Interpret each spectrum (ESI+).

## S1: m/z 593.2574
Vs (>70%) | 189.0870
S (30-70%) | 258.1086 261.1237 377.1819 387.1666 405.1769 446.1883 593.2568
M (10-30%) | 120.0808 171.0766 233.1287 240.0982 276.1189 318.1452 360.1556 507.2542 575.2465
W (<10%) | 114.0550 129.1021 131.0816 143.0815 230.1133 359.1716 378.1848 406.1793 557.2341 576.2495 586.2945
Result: Likely formula C26H36N6O10 ([M+H]+, ion C26H37N6O10+). Eluted at 0.9 min.
Peak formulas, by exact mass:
114.0550 C5H8NO2+
120.0808 C8H10N+
129.1021 C6H13N2O+
131.0816 C5H11N2O2+
143.0815 C6H11N2O2+
171.0766 C7H11N2O3+
189.0870 C7H13N2O4+
230.1133 C9H16N3O4+
233.1287 C13H17N2O2+
240.0982 C10H14N3O4+
258.1086 C10H16N3O5+
261.1237 C14H17N2O3+
276.1189 C10H18N3O6+
318.1452 C16H20N3O4+
360.1556 C18H22N3O5+
446.1883 C17H28N5O9+
557.2341 C26H33N6O8+
575.2465 C26H35N6O9+
593.2568 C26H37N6O10+ precursor

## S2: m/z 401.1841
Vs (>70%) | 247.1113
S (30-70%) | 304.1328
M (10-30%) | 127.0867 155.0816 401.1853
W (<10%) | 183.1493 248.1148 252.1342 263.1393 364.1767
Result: Likely formula C17H28N4O5S ([M+H]+, ion C17H29N4O5S+). Eluted at 1.2 min.
Ranked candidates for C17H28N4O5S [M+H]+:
CSCCC(NC(=O)C1CCCN1C(=O)CNC(=O)C1CCCN1)C(=O)O (in silico): 0.22
other: 0.78
Peak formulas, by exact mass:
127.0867 C6H11N2O+
155.0816 C7H11N2O2+
183.1493 C10H19N2O+
247.1113 C10H19N2O3S+
252.1342 C12H18N3O3+
263.1393 C14H19N2O3+
304.1328 C12H22N3O4S+
401.1853 C17H29N4O5S+ precursor

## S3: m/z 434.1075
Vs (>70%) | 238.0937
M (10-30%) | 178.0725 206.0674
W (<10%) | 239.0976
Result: Likely formula C14H20N5O9P ([M+H]+, ion C14H21N5O9P+). Eluted at 1.2 min.
Ranked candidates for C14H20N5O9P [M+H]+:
COC(=O)C(C)Nc1nc2c(ncn2C2CC(O)C(COP(=O)(O)O)O2)c(=O)[nH]1 (in silico): 0.20
other: 0.80
Peak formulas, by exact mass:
178.0725 C7H8N5O+
206.0674 C8H8N5O2+
238.0937 C9H12N5O3+

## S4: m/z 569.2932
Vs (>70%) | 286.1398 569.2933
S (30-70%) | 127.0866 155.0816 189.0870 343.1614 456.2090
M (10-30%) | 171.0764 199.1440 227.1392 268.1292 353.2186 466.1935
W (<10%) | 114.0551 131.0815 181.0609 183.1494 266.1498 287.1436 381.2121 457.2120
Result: Likely formula C25H40N6O9 ([M+H]+, ion C25H41N6O9+). Eluted at 1.4 min.
Peak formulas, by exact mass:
114.0551 C5H8NO2+
127.0866 C6H11N2O+
131.0815 C5H11N2O2+
155.0816 C7H11N2O2+
171.0764 C7H11N2O3+
181.0609 C8H9N2O3+
183.1494 C10H19N2O+
189.0870 C7H13N2O4+
199.1440 C10H19N2O2+
227.1392 C11H19N2O3+
266.1498 C13H20N3O3+
268.1292 C12H18N3O4+
286.1398 C12H20N3O5+
343.1614 C14H23N4O6+
456.2090 C19H30N5O8+
466.1935 C20H28N5O8+
569.2933 C25H41N6O9+ precursor

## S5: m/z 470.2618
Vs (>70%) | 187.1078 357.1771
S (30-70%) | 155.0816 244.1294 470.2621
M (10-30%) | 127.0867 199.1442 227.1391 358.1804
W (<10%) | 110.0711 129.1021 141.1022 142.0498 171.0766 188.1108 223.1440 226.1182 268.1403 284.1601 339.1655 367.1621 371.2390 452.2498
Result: Likely formula C21H35N5O7 ([M+H]+, ion C21H36N5O7+). Eluted at 1.4 min.
Peak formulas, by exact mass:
110.0711 C5H8N3+
127.0867 C6H11N2O+
129.1021 C6H13N2O+
141.1022 C7H13N2O+
142.0498 C6H8NO3+
155.0816 C7H11N2O2+
171.0766 C7H11N2O3+
187.1078 C8H15N2O3+
199.1442 C10H19N2O2+
223.1440 C12H19N2O2+
226.1182 C10H16N3O3+
227.1391 C11H19N2O3+
244.1294 C10H18N3O4+
284.1601 C13H22N3O4+
339.1655 C15H23N4O5+
357.1771 C15H25N4O6+
367.1621 C16H23N4O6+
452.2498 C21H34N5O6+
470.2621 C21H36N5O7+ precursor

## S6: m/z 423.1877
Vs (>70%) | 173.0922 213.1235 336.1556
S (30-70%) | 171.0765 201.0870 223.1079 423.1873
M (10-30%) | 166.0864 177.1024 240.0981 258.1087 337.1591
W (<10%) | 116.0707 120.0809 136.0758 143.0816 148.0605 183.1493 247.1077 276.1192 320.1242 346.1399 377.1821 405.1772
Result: Likely formula C19H26N4O7 ([M+H]+, ion C19H27N4O7+). Eluted at 1.5 min.
Peak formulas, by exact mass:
116.0707 C5H10NO2+
120.0809 C8H10N+
136.0758 C8H10NO+
143.0816 C6H11N2O2+
148.0605 C5H10NO4+
166.0864 C9H12NO2+
171.0765 C7H11N2O3+
173.0922 C7H13N2O3+
177.1024 C10H13N2O+
183.1493 C10H19N2O+
201.0870 C8H13N2O4+
213.1235 C10H17N2O3+
223.1079 C11H15N2O3+
240.0981 C10H14N3O4+
247.1077 C13H15N2O3+
258.1087 C10H16N3O5+
276.1192 C10H18N3O6+
320.1242 C15H18N3O5+
336.1556 C16H22N3O5+
346.1399 C17H20N3O5+
377.1821 C18H25N4O5+
405.1772 C19H25N4O6+
423.1873 C19H27N4O7+ precursor

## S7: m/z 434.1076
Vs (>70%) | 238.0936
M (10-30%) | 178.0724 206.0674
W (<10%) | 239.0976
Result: Likely formula C14H20N5O9P ([M+H]+, ion C14H21N5O9P+). Eluted at 1.5 min.
Ranked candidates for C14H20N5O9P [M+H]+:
COC(=O)C(C)Nc1nc2c(ncn2C2CC(O)C(COP(=O)(O)O)O2)c(=O)[nH]1 (in silico): 0.20
other: 0.80
Peak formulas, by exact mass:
178.0724 C7H8N5O+
206.0674 C8H8N5O2+
238.0936 C9H12N5O3+

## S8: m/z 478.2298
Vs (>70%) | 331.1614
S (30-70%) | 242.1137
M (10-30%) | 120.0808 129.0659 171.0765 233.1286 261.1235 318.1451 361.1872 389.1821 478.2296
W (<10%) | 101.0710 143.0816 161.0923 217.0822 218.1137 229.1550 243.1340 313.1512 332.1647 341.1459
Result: Likely formula C22H31N5O7 ([M+H]+, ion C22H32N5O7+). Eluted at 1.5 min.
Peak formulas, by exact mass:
101.0710 C4H9N2O+
120.0808 C8H10N+
129.0659 C5H9N2O2+
143.0816 C6H11N2O2+
161.0923 C6H13N2O3+
171.0765 C7H11N2O3+
217.0822 C8H13N2O5+
218.1137 C8H16N3O4+
229.1550 C11H21N2O3+
233.1286 C13H17N2O2+
242.1137 C10H16N3O4+
243.1340 C11H19N2O4+
261.1235 C14H17N2O3+
313.1512 C13H21N4O5+
318.1451 C16H20N3O4+
331.1614 C13H23N4O6+
341.1459 C14H21N4O6+
361.1872 C18H25N4O4+
389.1821 C19H25N4O5+
478.2296 C22H32N5O7+ precursor

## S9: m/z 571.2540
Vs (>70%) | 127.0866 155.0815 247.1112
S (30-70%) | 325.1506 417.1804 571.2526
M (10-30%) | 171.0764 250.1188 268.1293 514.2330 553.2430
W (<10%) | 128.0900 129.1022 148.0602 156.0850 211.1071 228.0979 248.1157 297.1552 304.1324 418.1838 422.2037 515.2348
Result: Likely formula C24H38N6O8S ([M+H]+, ion C24H39N6O8S+). Eluted at 1.6 min.
Ranked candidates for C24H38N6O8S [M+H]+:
CSCCC(NC(=O)C1CCCN1C(=O)CNC(=O)C1CC(O)CN1C(=O)C1CCCN1C(=O)CN)C(=O)O (in silico): 0.12
other: 0.88
Peak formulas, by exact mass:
127.0866 C6H11N2O+
129.1022 C6H13N2O+
148.0602 C5H10NO4+
155.0815 C7H11N2O2+
171.0764 C7H11N2O3+
211.1071 C10H15N2O3+
228.0979 C9H14N3O4+
250.1188 C12H16N3O3+
268.1293 C12H18N3O4+
325.1506 C14H21N4O5+
417.1804 C17H29N4O6S+
422.2037 C19H28N5O6+
514.2330 C22H36N5O7S+
553.2430 C24H37N6O7S+
571.2526 C24H39N6O8S+ precursor

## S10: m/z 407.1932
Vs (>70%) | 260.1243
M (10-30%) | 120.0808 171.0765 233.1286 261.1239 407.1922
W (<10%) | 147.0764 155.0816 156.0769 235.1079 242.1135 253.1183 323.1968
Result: Likely formula C19H26N4O6 ([M+H]+, ion C19H27N4O6+). Eluted at 1.6 min.
Peak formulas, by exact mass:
120.0808 C8H10N+
147.0764 C5H11N2O3+
155.0816 C7H11N2O2+
156.0769 C6H10N3O2+
171.0765 C7H11N2O3+
233.1286 C13H17N2O2+
235.1079 C12H15N2O3+
242.1135 C10H16N3O4+
253.1183 C12H17N2O4+
260.1243 C10H18N3O5+
261.1239 C14H17N2O3+
323.1968 C17H27N2O4+
407.1922 C19H27N4O6+ precursor

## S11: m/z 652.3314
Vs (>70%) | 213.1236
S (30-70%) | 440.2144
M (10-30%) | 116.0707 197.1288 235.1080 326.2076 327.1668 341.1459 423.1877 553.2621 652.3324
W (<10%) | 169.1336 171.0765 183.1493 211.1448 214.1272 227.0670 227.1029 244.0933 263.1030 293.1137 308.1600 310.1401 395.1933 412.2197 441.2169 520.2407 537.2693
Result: Likely formula C29H45N7O10 ([M+H]+, ion C29H46N7O10+). Eluted at 1.7 min.
Peak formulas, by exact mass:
116.0707 C5H10NO2+
169.1336 C9H17N2O+
171.0765 C7H11N2O3+
183.1493 C10H19N2O+
197.1288 C10H17N2O2+
211.1448 C11H19N2O2+
213.1236 C10H17N2O3+
227.1029 C10H15N2O4+
235.1080 C12H15N2O3+
244.0933 C9H14N3O5+
263.1030 C13H15N2O4+
308.1600 C15H22N3O4+
326.2076 C16H28N3O4+
327.1668 C14H23N4O5+
341.1459 C14H21N4O6+
395.1933 C18H27N4O6+
423.1877 C19H27N4O7+
440.2144 C19H30N5O7+
520.2407 C24H34N5O8+
553.2621 C24H37N6O9+
652.3324 C29H46N7O10+ precursor

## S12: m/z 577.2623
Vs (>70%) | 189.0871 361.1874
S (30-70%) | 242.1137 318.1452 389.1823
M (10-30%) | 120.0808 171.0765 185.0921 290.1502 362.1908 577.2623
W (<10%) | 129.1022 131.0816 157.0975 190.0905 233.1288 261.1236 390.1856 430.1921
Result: Likely formula C26H36N6O9 ([M+H]+, ion C26H37N6O9+). Eluted at 1.7 min.
Peak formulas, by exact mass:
120.0808 C8H10N+
129.1022 C6H13N2O+
131.0816 C5H11N2O2+
157.0975 C7H13N2O2+
171.0765 C7H11N2O3+
185.0921 C8H13N2O3+
189.0871 C7H13N2O4+
233.1288 C13H17N2O2+
242.1137 C10H16N3O4+
261.1236 C14H17N2O3+
290.1502 C15H20N3O3+
318.1452 C16H20N3O4+
430.1921 C17H28N5O8+
577.2623 C26H37N6O9+ precursor

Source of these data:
Organism or sample type: Pseudomonas sp. GM24
MS platform: Q Exactive
Material: culture supernatant
Method: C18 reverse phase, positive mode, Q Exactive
Medium: R2A
Strain: Pseudomonas sp. GM24
Extract: methanol-water (1:1)
Study: Populus trees 153 microbial isolates
Repository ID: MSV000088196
